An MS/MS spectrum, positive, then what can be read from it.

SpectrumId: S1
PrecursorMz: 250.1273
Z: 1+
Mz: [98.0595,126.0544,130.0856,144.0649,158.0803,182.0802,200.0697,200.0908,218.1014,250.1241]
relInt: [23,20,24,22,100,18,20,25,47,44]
annotation: ["C5H8NO+","C6H8NO2+","C6H12NO2+","C6H10NO3+","C7H12NO3+ loss of C3H8O3","C9H12NO3+ loss of CH8O3",null,"C9H14NO4+ loss of CH6O2","C9H16NO5+ loss of CH4O",null]
-> Likely formula C10H19NO6 ([M+H]+, ion C10H20NO6+). Likely class: Organooxygen compounds. Elutes at 109 s.

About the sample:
Listed for the study as a whole: environmental samples, Synechococcus
Mass spectrometer: Q Exactive Plus
Preparation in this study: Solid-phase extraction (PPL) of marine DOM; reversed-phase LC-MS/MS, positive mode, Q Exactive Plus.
This injection: material: marine dissolved organic matter mixed with algal extract; method: positive mode MS2, Q Exactive Plus
Dataset: DOM Inter-Laboratory-LCMS-2021-Lab030
